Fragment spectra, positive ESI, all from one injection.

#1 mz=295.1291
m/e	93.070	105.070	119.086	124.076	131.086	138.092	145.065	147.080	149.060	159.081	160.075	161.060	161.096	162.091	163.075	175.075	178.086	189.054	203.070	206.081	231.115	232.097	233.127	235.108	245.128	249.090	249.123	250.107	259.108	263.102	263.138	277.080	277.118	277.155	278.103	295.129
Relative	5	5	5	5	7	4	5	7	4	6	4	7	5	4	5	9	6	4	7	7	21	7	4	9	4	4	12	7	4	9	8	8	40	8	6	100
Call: Composition C14H19N2O5+; not identified further. RT = 1.8 min.
Ranked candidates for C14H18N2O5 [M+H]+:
  NC(=O)CCC(NC(Cc1ccccc1)C(=O)O)C(=O)O 0.17
  Aspartame, COC(=O)C(Cc1ccccc1)NC(=O)C(N)CC(=O)O 0.06
  Glutamylphenylalanine, NC(CCC(=O)NC(Cc1ccccc1)C(=O)O)C(=O)O 0.03
  none of these 0.74

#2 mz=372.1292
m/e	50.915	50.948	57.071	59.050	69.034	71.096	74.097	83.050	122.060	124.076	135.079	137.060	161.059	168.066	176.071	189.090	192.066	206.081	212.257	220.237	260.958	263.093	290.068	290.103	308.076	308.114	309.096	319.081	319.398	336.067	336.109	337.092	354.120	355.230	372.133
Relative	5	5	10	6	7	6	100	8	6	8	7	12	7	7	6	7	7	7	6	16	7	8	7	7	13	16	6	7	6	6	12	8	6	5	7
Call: Assigned ions: 336.109 C16H18NO7+, 308.114 C15H18NO6+, 137.060 C8H9O2+, 124.076 C7H10NO+, 74.097 C4H12N+, 57.071 C4H9+. Best ion formula, uncertain: C16H22NO9+. RT = 1.8 min

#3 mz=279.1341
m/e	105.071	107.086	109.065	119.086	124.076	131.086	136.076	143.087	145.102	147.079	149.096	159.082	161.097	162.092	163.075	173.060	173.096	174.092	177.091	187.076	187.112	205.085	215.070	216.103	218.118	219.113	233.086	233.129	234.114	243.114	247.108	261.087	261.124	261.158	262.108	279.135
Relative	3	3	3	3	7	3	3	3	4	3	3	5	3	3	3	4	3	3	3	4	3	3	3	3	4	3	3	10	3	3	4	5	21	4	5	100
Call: Best ion formula, uncertain: C14H19N2O4+. RT = 1.8 min

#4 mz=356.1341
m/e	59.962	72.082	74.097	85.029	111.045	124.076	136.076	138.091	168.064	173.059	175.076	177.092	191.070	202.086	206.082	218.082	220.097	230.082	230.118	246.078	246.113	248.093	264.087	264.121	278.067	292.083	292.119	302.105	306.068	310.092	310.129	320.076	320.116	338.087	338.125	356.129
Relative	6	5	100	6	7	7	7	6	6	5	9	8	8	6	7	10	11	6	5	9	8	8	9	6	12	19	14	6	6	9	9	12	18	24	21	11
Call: Fragment formulas: 338.125 C16H20NO7+, 74.097 C4H12N+. Composition C16H22NO8+; not identified further. RT = 1.9 min

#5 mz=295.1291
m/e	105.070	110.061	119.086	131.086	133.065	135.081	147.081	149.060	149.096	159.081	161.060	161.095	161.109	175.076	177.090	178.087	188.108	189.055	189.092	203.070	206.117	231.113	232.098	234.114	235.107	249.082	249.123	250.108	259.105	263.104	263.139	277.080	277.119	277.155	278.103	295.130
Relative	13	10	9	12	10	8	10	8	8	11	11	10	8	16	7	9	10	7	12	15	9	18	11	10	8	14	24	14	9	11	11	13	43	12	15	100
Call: Composition C14H19N2O5+; not identified further. RT = 1.9 min

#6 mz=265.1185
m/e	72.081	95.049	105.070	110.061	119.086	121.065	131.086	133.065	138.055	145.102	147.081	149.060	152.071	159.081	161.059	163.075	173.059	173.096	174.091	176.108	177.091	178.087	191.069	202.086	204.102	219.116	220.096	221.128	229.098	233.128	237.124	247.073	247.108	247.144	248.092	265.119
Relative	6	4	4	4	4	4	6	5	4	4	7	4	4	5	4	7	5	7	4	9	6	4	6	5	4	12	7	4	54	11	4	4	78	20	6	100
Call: Composition C13H17N2O4+; not identified further. RT = 1.9 min

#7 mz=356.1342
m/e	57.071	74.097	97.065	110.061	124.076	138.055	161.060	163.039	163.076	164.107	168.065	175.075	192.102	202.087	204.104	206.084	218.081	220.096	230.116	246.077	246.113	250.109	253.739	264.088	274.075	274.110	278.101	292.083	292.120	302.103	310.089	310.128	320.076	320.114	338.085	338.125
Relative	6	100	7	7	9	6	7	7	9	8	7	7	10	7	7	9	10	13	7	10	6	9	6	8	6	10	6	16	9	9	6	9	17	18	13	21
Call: Composition C16H22NO8+; not identified further. RT = 2.0 min

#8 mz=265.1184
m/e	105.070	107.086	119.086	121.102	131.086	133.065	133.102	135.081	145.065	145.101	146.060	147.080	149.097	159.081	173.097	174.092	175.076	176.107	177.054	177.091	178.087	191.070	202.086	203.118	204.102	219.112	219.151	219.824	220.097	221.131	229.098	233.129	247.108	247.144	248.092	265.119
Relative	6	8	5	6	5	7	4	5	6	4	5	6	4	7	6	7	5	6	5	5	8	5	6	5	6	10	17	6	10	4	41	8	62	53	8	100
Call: Assigned ions: 248.092 C13H14NO4+, 247.108 C13H15N2O3+, 229.098 C13H13N2O2+, 220.097 C12H14NO3+, 178.087 C10H12NO2+, 107.086 C8H11+. Composition C13H17N2O4+; not identified further. RT = 2.0 min

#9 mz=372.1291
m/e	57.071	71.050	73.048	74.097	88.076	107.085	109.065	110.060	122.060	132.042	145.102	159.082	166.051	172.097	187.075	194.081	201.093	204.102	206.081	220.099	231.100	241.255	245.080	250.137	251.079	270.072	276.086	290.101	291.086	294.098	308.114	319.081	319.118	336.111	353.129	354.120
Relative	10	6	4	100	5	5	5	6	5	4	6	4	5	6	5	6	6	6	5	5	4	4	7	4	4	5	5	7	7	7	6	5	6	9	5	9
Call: Composition C16H22NO9+; not identified further. RT = 2.0 min

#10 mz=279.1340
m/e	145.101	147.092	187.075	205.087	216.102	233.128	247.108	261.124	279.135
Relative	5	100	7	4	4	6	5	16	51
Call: C14H19N2O4+; most likely C14H18N2O4 as [M+H]+. No structure assigned. RT = 2.1 min.
Ranked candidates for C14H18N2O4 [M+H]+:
  alpha-ribazole, Cc1cc2ncn(C3OC(CO)C(O)C3O)c2cc1C 0.12
  none of these 0.88

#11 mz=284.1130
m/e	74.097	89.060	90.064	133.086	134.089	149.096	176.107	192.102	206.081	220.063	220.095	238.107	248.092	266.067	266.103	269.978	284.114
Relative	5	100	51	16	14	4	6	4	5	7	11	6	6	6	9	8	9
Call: Composition C13H18NO6+; not identified further. RT = 2.1 min

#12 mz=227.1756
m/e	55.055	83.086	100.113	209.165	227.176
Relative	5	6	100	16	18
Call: Composition C12H23N2O2+; not identified further. RT = 2.2 min

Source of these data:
Source given for the study: environmental samples
MS platform: Q Exactive HF
Preparation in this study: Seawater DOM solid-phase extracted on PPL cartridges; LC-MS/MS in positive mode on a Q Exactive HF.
Method: LC-MS/MS positive mode, Q Exactive HF
Extract: PPL solid-phase extraction
Setting: incubation experiment E3
Material: seawater dissolved organic matter
Title: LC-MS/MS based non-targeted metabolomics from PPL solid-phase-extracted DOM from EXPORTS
